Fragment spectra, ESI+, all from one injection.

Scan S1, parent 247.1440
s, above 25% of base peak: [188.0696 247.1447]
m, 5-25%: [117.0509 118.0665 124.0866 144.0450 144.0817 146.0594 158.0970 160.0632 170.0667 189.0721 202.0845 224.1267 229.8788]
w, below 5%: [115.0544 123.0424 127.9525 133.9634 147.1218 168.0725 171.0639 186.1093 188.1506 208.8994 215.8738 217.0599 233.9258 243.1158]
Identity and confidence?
Ion formula C14H19N2O2+; adduct and structure open. Retention 1.9 min.
Annotated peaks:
  115.0544 = C9H7+
  144.0450 = C9H6NO+
  146.0594 = C9H8NO+
  158.0970 = C11H12N+ (C3H7NO2 lost)
  188.0696 = C11H10NO2+ (C3H9N lost)
  247.1447 = precursor

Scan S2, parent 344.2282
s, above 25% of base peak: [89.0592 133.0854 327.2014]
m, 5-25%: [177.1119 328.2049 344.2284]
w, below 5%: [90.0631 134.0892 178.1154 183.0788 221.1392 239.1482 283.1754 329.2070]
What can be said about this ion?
[M+NH4]+ of C14H30O8: heptaethylene glycol, OCCOCCOCCOCCOCCOCCOCCO. Class: Organooxygen compounds. Retention 2.4 min.
Possible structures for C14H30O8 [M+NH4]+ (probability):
  heptaethylene glycol, OCCOCCOCCOCCOCCOCCOCCO, p=0.97
  none of these, p=0.03
Annotated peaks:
  89.0592 = C4H9O2+ from *CCOCCO
  133.0854 = C6H13O3+ from *CCOCCOCCO
  177.1119 = C8H17O4+ from *CCOCCOCCOCCO
  327.2014 = C14H31O8+ (NH3 lost)
  344.2284 = precursor

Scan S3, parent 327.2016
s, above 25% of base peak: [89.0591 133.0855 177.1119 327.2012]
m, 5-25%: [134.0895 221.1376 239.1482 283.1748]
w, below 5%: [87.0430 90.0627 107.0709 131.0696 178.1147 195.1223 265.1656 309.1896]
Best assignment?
Ion formula C14H31O8+; adduct and structure open. Class: Organooxygen compounds. Retention 2.4 min.
Annotated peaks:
  89.0591 = C4H9O2+
  133.0855 = C6H13O3+
  177.1119 = C8H17O4+
  221.1376 = C10H21O5+
  239.1482 = C10H23O6+ (C4H8O2 lost)
  283.1748 = C12H27O7+ (C2H4O lost)
  327.2012 = precursor

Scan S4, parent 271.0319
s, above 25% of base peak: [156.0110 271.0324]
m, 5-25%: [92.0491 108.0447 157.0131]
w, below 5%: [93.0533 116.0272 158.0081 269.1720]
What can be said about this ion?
Level 2: sulfamethizole | C9H10N4O2S2 | [M+H]+ | N(c1nnc(C)s1)S(=O)(=O)c1ccc(N)cc1. Compound class: Benzenoids / Benzene and substituted derivatives. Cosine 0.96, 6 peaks. Retention 2.5 min.
Annotated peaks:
  92.0491 = C6H6N+ from *c1ccc(N)cc1
  108.0447 = C6H6NO+
  116.0272 = C3H6N3S+
  156.0110 = C6H6NO2S+ from *S(=O)(=O)c1ccc(N)cc1
  158.0081 = C6H8NS2+
  271.0324 = precursor

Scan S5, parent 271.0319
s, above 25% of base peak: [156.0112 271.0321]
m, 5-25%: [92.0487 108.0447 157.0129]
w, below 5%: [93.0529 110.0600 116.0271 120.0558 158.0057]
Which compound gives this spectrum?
Neutral formula C9H10N4O2S2 ([M+H]+); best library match sulfamethizole, SMILES c1(S(=O)(=O)Nc2nnc(C)s2)ccc(N)cc1. (Benzenoids > Benzene and substituted derivatives). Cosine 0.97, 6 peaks. Retention 2.5 min.
Annotated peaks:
  92.0487 = C6H6N+ from *c1ccc(N)cc1
  108.0447 = C6H6NO+
  116.0271 = C3H6N3S+
  156.0112 = C6H6NO2S+ from *S(=O)(=O)c1ccc(N)cc1
  271.0321 = precursor

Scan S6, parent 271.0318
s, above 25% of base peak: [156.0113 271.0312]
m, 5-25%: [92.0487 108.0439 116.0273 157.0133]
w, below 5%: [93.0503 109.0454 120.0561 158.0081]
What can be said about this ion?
Putatively sulfamethizole (C9H10N4O2S2, [M+H]+): Cc1nnc(NS(=O)(=O)c2ccc(N)cc2)s1. Class: Benzenoids / Benzene and substituted derivatives. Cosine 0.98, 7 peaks. Retention 2.5 min.
Annotated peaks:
  92.0487 = C6H6N+ from *c1ccc(N)cc1
  108.0439 = C6H6NO+
  116.0273 = C3H6N3S+
  156.0113 = C6H6NO2S+ from *S(=O)(=O)c1ccc(N)cc1
  158.0081 = C6H8NS2+
  271.0312 = precursor

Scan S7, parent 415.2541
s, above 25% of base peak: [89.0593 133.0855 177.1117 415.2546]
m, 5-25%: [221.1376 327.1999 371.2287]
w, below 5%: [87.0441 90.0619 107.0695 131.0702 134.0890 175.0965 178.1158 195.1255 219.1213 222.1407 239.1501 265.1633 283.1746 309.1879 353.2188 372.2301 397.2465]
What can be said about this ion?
Neutral formula C18H38O10 ([M+H]+); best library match Nonaethylene glycol, SMILES OCCOCCOCCOCCOCCOCCOCCOCCOCCO. Compound class: Organic oxygen compounds > Organooxygen compounds. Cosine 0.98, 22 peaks. Retention 2.6 min.
Annotated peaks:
  87.0441 = C4H7O2+
  89.0593 = C4H9O2+ from *CCOCCO
  107.0695 = C4H11O3+ from *OCCOCCO
  131.0702 = C6H11O3+
  133.0855 = C6H13O3+ from *CCOCCOCCO
  175.0965 = C8H15O4+
  177.1117 = C8H17O4+ from *CCOCCOCCOCCO
  221.1376 = C10H21O5+ from *CCOCCOCCOCCOCCO
  265.1633 = C12H25O6+ from *CCOCCOCCOCCOCCOCCO
  283.1746 = C12H27O7+ from *OCCOCCOCCOCCOCCOCCO
  327.1999 = C14H31O8+ from *OCCOCCOCCOCCOCCOCCOCCO
  415.2546 = precursor

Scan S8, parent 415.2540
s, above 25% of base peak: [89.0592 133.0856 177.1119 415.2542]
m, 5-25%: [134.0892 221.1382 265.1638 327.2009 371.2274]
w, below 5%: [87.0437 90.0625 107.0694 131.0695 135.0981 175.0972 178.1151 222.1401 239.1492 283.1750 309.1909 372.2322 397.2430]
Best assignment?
[M+H]+, C18H38O10, OCCOCCOCCOCCOCCOCCOCCOCCOCCO, Nonaethylene glycol [level 2]. Class: Organic oxygen compounds > Organooxygen compounds. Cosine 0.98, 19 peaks. Retention 2.6 min.
Annotated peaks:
  87.0437 = C4H7O2+
  89.0592 = C4H9O2+ from *CCOCCO
  107.0694 = C4H11O3+ from *OCCOCCO
  131.0695 = C6H11O3+
  133.0856 = C6H13O3+ from *CCOCCOCCO
  177.1119 = C8H17O4+ from *CCOCCOCCOCCO
  221.1382 = C10H21O5+ from *CCOCCOCCOCCOCCO
  239.1492 = C10H23O6+ from *OCCOCCOCCOCCOCCO
  265.1638 = C12H25O6+ from *CCOCCOCCOCCOCCOCCO
  283.1750 = C12H27O7+ from *OCCOCCOCCOCCOCCOCCO
  309.1909 = C14H29O7+ from *CCOCCOCCOCCOCCOCCOCCO
  327.2009 = C14H31O8+ from *OCCOCCOCCOCCOCCOCCOCCO
  371.2274 = C16H35O9+ (C2H4O lost)
  397.2430 = C18H37O9+ (H2O lost)
  415.2542 = precursor

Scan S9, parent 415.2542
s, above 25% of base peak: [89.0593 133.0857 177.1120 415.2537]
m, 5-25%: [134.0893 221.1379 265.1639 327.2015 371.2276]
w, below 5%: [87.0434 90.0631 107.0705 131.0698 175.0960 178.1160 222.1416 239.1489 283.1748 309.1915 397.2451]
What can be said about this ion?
[M+H]+ of Nonaethylene glycol (C18H38O10); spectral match. OCCOCCOCCOCCOCCOCCOCCOCCOCCO. Belongs to Organooxygen compounds. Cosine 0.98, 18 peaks. Retention 2.6 min.
Annotated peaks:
  87.0434 = C4H7O2+
  89.0593 = C4H9O2+ from *CCOCCO
  107.0705 = C4H11O3+ from *OCCOCCO
  131.0698 = C6H11O3+
  133.0857 = C6H13O3+ from *CCOCCOCCO
  175.0960 = C8H15O4+
  177.1120 = C8H17O4+ from *CCOCCOCCOCCO
  221.1379 = C10H21O5+ from *CCOCCOCCOCCOCCO
  239.1489 = C10H23O6+ from *OCCOCCOCCOCCOCCO
  265.1639 = C12H25O6+ from *CCOCCOCCOCCOCCOCCO
  283.1748 = C12H27O7+ from *OCCOCCOCCOCCOCCOCCO
  309.1915 = C14H29O7+ from *CCOCCOCCOCCOCCOCCOCCO
  327.2015 = C14H31O8+ from *OCCOCCOCCOCCOCCOCCOCCO
  371.2276 = C16H35O9+ (C2H4O lost)
  415.2537 = precursor

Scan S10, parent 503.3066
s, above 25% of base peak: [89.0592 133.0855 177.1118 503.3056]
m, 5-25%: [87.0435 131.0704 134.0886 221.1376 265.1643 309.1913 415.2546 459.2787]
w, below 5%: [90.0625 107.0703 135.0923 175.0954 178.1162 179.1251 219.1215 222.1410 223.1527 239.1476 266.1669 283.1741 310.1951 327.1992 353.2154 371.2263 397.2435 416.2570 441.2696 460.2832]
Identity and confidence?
undecaethylene glycol, C22H46O12, [M+H]+, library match (level 2). SMILES OCCOCCOCCOCCOCCOCCOCCOCCOCCOCCOCCO. Belongs to Organooxygen compounds. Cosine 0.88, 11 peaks. Retention 2.8 min.
Annotated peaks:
  87.0435 = C4H7O2+
  89.0592 = C4H9O2+ from *CCOCCO
  107.0703 = C4H11O3+ from *OCCOCCO
  131.0704 = C6H11O3+
  133.0855 = C6H13O3+ from *CCOCCOCCO
  175.0954 = C8H15O4+
  177.1118 = C8H17O4+ from *CCOCCOCCOCCO
  221.1376 = C10H21O5+ from *CCOCCOCCOCCOCCO
  239.1476 = C10H23O6+ from *OCCOCCOCCOCCOCCO
  265.1643 = C12H25O6+ from *CCOCCOCCOCCOCCOCCO
  283.1741 = C12H27O7+ from *OCCOCCOCCOCCOCCOCCO
  503.3056 = precursor

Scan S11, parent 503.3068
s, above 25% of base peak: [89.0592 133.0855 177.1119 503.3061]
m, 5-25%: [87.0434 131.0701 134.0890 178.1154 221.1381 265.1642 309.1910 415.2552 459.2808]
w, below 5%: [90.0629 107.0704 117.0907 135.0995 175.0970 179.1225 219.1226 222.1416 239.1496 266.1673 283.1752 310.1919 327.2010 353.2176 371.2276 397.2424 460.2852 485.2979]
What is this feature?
C22H46O12, seen as [M+H]+. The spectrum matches undecaethylene glycol, OCCOCCOCCOCCOCCOCCOCCOCCOCCOCCOCCO (MSI level 2). Compound class: Organic oxygen compounds / Organooxygen compounds. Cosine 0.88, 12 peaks. Retention 2.8 min.
Annotated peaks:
  87.0434 = C4H7O2+
  89.0592 = C4H9O2+ from *CCOCCO
  107.0704 = C4H11O3+ from *OCCOCCO
  117.0907 = C6H13O2+
  131.0701 = C6H11O3+
  133.0855 = C6H13O3+ from *CCOCCOCCO
  175.0970 = C8H15O4+
  177.1119 = C8H17O4+ from *CCOCCOCCOCCO
  221.1381 = C10H21O5+ from *CCOCCOCCOCCOCCO
  265.1642 = C12H25O6+ from *CCOCCOCCOCCOCCOCCO
  283.1752 = C12H27O7+ from *OCCOCCOCCOCCOCCOCCO
  327.2010 = C14H31O8+ from *OCCOCCOCCOCCOCCOCCOCCO
  459.2808 = C20H43O11+ (C2H4O lost)
  503.3061 = precursor

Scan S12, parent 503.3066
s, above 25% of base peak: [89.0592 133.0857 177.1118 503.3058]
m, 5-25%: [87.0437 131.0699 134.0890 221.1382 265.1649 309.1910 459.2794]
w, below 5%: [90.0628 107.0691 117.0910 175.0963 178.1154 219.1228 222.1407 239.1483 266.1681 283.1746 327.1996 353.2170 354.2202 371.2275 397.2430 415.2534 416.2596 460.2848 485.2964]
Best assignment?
Putatively undecaethylene glycol (C22H46O12, [M+H]+): OCCOCCOCCOCCOCCOCCOCCOCCOCCOCCOCCO. Compound class: Organooxygen compounds. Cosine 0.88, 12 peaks. Retention 2.8 min.
Annotated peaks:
  87.0437 = C4H7O2+
  89.0592 = C4H9O2+ from *CCOCCO
  107.0691 = C4H11O3+ from *OCCOCCO
  117.0910 = C6H13O2+
  131.0699 = C6H11O3+
  133.0857 = C6H13O3+ from *CCOCCOCCO
  175.0963 = C8H15O4+
  177.1118 = C8H17O4+ from *CCOCCOCCOCCO
  221.1382 = C10H21O5+ from *CCOCCOCCOCCOCCO
  239.1483 = C10H23O6+ from *OCCOCCOCCOCCOCCO
  265.1649 = C12H25O6+ from *CCOCCOCCOCCOCCOCCO
  283.1746 = C12H27O7+ from *OCCOCCOCCOCCOCCOCCO
  327.1996 = C14H31O8+ from *OCCOCCOCCOCCOCCOCCOCCO
  503.3058 = precursor

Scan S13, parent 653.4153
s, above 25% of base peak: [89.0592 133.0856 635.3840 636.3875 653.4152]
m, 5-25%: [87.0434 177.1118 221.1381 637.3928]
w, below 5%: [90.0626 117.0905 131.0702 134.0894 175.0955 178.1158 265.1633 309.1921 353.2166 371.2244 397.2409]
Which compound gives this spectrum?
Level 4: C33H62N2O7S | [M+Na]+. Retention 3.0 min.
Annotated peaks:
  87.0434 = C4H7O2+
  265.1633 = C12H25O6+
  653.4152 = precursor

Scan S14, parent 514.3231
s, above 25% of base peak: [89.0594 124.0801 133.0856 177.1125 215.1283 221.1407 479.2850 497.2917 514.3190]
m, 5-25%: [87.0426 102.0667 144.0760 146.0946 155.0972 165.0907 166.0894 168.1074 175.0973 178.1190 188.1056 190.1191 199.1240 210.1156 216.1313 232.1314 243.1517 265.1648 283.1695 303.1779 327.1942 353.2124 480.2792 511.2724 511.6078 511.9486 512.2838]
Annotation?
Ion formula C23H48NO11+; adduct and structure open. Retention 3.8 min.
Annotated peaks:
  89.0594 = C4H9O2+
  133.0856 = C6H13O3+
  165.0907 = C10H13O2+
  177.1125 = C8H17O4+
  215.1283 = C11H19O4+
  221.1407 = C13H19NO2+•
  265.1648 = C12H25O6+
  479.2850 = C23H43O10+ (H2O + NH3 lost)
  480.2792 = C22H42NO10+ (CH6O lost)
  514.3190 = precursor

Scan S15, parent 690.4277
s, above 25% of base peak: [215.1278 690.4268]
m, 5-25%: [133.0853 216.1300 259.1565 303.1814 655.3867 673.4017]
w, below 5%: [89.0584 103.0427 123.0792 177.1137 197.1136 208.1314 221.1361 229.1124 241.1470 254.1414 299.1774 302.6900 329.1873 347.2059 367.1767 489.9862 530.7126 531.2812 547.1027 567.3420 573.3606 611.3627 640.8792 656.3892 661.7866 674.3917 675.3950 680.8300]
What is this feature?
C31H64NO15+; most likely C31H60O15 as [M+NH4]+. No structure assigned. Retention 4.0 min.
Possible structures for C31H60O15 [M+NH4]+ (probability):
  O=C(O)CCCCCCCC(=O)OCCOCCOCCOCCOCCOCCOCCOCCOCCOCCOCCO (in silico), p=0.19
  none of these, p=0.81
Annotated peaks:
  133.0853 = C6H13O3+
  215.1278 = C11H19O4+
  259.1565 = C16H21NO2+•
  303.1814 = C18H25NO3+•
  347.2059 = C17H31O7+
  573.3606 = C30H53O10+
  611.3627 = C29H55O13+ (C2H9NO2 lost)
  655.3867 = C31H59O14+ (H2O + NH3 lost)
  673.4017 = C31H61O15+ (NH3 lost)
  674.3917 = C30H60NO15+ (CH4 lost)
  690.4268 = precursor

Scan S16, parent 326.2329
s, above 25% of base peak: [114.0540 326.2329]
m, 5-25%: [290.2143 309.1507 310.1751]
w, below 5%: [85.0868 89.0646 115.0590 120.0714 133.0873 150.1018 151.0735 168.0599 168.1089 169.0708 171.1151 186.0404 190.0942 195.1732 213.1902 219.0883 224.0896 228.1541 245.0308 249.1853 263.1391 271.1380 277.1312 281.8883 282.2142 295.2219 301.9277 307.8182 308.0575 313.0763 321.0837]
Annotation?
Ion formula C18H32NO4+; adduct and structure open. Retention 4.2 min.
Annotated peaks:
  114.0540 = C5H8NO2+
  326.2329 = precursor

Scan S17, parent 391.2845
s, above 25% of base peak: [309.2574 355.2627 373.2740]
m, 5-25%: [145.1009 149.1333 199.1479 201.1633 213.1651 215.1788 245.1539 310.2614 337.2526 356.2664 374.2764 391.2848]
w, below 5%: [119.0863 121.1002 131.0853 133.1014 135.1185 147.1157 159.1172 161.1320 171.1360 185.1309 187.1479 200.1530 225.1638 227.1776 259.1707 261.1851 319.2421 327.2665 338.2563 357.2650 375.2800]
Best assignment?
12-Ketolithocholic acid, C24H38O4, [M+H]+, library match (level 2). SMILES C12CCC(C(C)CCC(=O)O)C1(C)C(=O)CC1C2CCC2CC(O)CCC21C. Class: Lipids and lipid-like molecules / Steroids and steroid derivatives. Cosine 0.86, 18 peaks. Retention 5.1 min.
Annotated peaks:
  145.1009 = C11H13+
  161.1320 = C12H17+
  199.1479 = C15H19+
  201.1633 = C15H21+
  215.1788 = C16H23+
  245.1539 = C16H21O2+
  261.1851 = C17H25O2+
  309.2574 = C23H33+ (CH6O4 lost)
  319.2421 = C24H31+ (H8O4 lost)
  327.2665 = C23H35O+ (CH2O2 + H2O lost)
  337.2526 = C24H33O+ (3 H2O lost)
  355.2627 = C24H35O2+ (2 H2O lost)
  373.2740 = C24H37O3+ (H2O lost)
  391.2848 = precursor

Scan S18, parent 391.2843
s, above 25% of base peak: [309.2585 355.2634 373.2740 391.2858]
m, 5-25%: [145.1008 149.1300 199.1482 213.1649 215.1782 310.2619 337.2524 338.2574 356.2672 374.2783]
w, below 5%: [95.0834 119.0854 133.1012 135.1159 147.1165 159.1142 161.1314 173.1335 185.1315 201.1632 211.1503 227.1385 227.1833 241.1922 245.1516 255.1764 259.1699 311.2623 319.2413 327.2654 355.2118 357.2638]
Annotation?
12-Ketolithocholic acid, C24H38O4, [M+H]+, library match (level 2). SMILES CC(CCC(=O)O)C1CCC2C3CCC4CC(O)CCC4(C)C3CC(=O)C12C. Belongs to Steroids and steroid derivatives. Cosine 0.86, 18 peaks. Retention 5.1 min.
Annotated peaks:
  145.1008 = C11H13+
  161.1314 = C12H17+
  199.1482 = C15H19+
  201.1632 = C15H21+
  215.1782 = C16H23+
  309.2585 = C23H33+ (CH6O4 lost)
  319.2413 = C24H31+ (H8O4 lost)
  337.2524 = C24H33O+ (3 H2O lost)
  355.2634 = C24H35O2+ (2 H2O lost)
  373.2740 = C24H37O3+ (H2O lost)
  391.2858 = precursor

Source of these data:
Sample origin: Homo sapiens
Acquired on: maXis
Study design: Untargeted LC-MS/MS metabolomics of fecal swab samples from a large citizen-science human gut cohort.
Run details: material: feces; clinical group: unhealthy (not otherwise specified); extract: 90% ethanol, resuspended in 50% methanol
Title: AmericanGut3K dataset
Repository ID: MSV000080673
